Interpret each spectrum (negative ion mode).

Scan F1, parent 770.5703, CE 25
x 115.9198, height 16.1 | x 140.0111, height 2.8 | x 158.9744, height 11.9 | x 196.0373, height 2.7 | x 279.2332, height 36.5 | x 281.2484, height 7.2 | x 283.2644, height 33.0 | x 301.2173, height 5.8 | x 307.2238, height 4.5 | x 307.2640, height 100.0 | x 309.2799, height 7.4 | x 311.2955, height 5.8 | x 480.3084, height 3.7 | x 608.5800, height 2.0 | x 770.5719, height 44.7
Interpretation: Lipid: PE 18:0_20:2 (C43H82NO8P, [M-H]-). Chain lengths come from the fragments; sn-positions and double-bond positions are open. Elutes at 11.6 min.
Peak assignments: 770.5719: C43H81NO8P- precursor; 311.2955: C20H39O2-; 309.2799: C20H37O2-; 307.2640: C20H35O2-; 301.2173: C20H29O2-; 283.2644: C18H35O2-; 281.2484: C18H33O2-; 279.2332: C18H31O2-

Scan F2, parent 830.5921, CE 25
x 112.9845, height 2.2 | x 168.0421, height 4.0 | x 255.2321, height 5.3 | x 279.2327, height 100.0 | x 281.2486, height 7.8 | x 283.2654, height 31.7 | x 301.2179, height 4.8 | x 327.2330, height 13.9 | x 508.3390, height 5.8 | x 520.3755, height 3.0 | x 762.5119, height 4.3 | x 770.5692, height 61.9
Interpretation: Fragments are those of a phosphatidylcholine. Mass fits PC 18:0_18:2, C44H84NO8P, as [M+HCOO]-. Elutes at 11.7 min.
Peak assignments: 770.5692: C43H81NO8P- loss of C2H4O2; 508.3390: C25H51NO7P-; 327.2330: C22H31O2-; 301.2179: C20H29O2-; 281.2486: C18H33O2-; 279.2327: C18H31O2-; 255.2321: C16H31O2-

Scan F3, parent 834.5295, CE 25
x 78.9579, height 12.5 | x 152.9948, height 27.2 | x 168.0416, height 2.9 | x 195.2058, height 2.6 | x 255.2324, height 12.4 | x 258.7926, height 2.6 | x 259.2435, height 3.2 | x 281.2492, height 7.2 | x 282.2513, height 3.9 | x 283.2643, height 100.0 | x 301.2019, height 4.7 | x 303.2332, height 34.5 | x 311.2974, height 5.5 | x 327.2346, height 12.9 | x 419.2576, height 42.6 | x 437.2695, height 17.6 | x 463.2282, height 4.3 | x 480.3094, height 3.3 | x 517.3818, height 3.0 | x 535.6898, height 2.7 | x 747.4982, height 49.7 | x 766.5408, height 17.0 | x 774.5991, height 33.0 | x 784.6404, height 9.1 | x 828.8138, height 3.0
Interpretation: Fragments are those of a phosphatidylserine. Mass fits PS 18:0_22:6, C46H78NO10P, as [M-H]-. Elutes at 11.7 min.
Peak assignments: 747.4982: C43H72O8P- loss of C3H5NO2; 437.2695: C28H37O4-; 303.2332: C20H31O2-; 301.2019: C16H29O5-; 283.2643: C18H35O2-; 281.2492: C18H33O2-; 255.2324: C16H31O2-; 152.9948: C3H6O5P-

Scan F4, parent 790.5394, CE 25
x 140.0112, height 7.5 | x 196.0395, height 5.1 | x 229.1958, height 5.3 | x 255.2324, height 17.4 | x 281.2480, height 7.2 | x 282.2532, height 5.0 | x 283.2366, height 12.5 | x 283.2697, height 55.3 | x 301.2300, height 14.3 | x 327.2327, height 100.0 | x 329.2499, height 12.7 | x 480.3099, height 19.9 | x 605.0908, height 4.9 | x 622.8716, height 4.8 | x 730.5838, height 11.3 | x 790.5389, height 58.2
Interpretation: C45H77NO8P-; most likely C45H78NO8P as [M-H]-. No structure assigned. Class: Glycerophospholipids. (p = 0.96). Elutes at 11.7 min.
Peak assignments: 790.5389: C45H77NO8P- precursor; 480.3099: C23H47NO7P-; 327.2327: C22H31O2-; 281.2480: C18H33O2-; 255.2324: C16H31O2-; 229.1958: C17H25-; 140.0112: C2H7NO4P-

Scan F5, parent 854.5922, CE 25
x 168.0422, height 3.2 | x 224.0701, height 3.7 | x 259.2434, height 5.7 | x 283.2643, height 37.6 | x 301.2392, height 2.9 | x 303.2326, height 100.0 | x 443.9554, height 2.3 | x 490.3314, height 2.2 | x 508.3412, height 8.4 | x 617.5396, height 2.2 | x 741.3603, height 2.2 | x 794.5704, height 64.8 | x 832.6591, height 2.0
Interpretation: Level 3: PC 18:0_20:4 | C46H84NO8P | [M+HCOO]-. Elutes at 11.7 min.
Peak assignments: 794.5704: C45H81NO8P- loss of C2H4O2; 508.3412: C25H51NO7P-; 303.2326: C20H31O2-; 283.2643: C18H35O2-; 259.2434: C19H31-

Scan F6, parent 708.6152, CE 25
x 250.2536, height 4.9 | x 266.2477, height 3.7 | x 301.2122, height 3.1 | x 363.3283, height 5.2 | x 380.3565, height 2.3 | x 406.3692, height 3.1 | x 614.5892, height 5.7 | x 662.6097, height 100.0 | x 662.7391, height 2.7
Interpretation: The ion is C43H82NO6-. Class: Sphingolipids. (p = 0.99). Elutes at 11.6 min.
Peak assignments: 662.6097: C42H80NO4- loss of CH2O2; 614.5892: C41H76NO2- loss of C2H6O4; 250.2536: C17H32N-

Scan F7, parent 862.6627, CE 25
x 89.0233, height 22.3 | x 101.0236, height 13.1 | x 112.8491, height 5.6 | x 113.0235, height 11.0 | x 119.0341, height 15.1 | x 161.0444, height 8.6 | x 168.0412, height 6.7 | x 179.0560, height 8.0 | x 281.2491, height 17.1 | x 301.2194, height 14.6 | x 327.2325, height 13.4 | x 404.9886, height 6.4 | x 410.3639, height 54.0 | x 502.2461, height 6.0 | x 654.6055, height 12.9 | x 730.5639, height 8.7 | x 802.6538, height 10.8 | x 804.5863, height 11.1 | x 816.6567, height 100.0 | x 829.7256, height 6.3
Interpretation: The ion is C47H92NO12-. (p = 0.95). Elutes at 11.6 min.
Peak assignments: 816.6567: C46H90NO10- loss of CH2O2; 730.5639: C44H76NO7-; 654.6055: C40H80NO5-; 410.3639: C25H48NO3-; 327.2325: C22H31O2-; 281.2491: C18H33O2-; 179.0560: C6H11O6-; 119.0341: C4H7O4-; 113.0235: C5H5O3-; 101.0236: C4H5O3-

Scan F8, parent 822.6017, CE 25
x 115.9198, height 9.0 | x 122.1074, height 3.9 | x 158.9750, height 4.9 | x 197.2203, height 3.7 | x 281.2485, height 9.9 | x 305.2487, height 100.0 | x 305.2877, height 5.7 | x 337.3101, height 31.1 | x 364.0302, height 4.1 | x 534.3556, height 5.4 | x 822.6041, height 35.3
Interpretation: C47H85NO8P-; most likely C47H86NO8P as [M-H]-. No structure assigned. Class: Glycerophospholipids. (p = 0.98). Elutes at 11.7 min.
Peak assignments: 822.6041: C47H85NO8P- precursor; 534.3556: C27H53NO7P-; 337.3101: C22H41O2-; 305.2487: C20H33O2-; 281.2485: C18H33O2-

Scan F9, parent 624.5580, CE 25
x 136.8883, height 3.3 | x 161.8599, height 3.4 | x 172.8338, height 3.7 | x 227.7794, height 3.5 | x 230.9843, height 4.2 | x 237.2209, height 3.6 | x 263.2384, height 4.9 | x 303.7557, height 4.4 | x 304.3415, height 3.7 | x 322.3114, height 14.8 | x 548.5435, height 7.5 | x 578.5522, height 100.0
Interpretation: The ion is C38H74NO5-. Class: Sphingolipids. (p = 1.00). Elutes at 11.6 min.
Peak assignments: 578.5522: C37H72NO3- loss of CH2O2; 322.3114: C21H40NO-; 263.2384: C18H31O-

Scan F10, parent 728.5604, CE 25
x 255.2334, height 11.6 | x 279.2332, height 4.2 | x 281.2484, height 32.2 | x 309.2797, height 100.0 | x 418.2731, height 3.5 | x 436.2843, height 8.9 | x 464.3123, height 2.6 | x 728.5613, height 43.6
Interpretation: The ion is C41H79NO7P-. Class: Glycerophospholipids. (p = 1.00). Elutes at 11.7 min.
Peak assignments: 728.5613: C41H79NO7P- precursor; 309.2797: C20H37O2-; 281.2484: C18H33O2-; 279.2332: C18H31O2-; 255.2334: C16H31O2-

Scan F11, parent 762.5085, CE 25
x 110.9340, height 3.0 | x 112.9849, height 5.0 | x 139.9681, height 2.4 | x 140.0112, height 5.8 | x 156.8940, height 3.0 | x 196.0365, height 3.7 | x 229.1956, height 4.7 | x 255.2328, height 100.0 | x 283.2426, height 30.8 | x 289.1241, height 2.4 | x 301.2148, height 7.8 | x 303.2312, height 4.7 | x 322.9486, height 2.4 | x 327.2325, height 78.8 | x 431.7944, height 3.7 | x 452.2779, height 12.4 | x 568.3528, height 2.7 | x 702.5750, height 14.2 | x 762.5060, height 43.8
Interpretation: Lipid: PE 16:0_22:6 (C43H74NO8P, [M-H]-). Elutes at 11.7 min.
Peak assignments: 762.5060: C43H73NO8P- precursor; 452.2779: C21H43NO7P-; 327.2325: C22H31O2-; 283.2426: C21H31-; 255.2328: C16H31O2-; 229.1956: C17H25-; 140.0112: C2H7NO4P-

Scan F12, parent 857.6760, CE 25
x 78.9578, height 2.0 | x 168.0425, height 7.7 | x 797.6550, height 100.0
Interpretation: [M+HCOO]- of SM 42:2;O2, C47H93N2O6P. (p = 1.00). Elutes at 11.7 min.
Peak assignments: 797.6550: C46H90N2O6P- loss of C2H4O2; 168.0425: C4H11NO4P-

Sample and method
Source: Mus musculus
Instrument: Thermo Q Exactive Plus Orbitrap
Run details: genotype: wild type; treatment: 24 h fasting then N-acetylcysteine; material: liver; time: 3 h NAC; method: negative mode, reversed phase C18; chromatography: Reversed phase; ACQUITY UPLC CSH C18 (100 x 2.1mm,1.7um)
Data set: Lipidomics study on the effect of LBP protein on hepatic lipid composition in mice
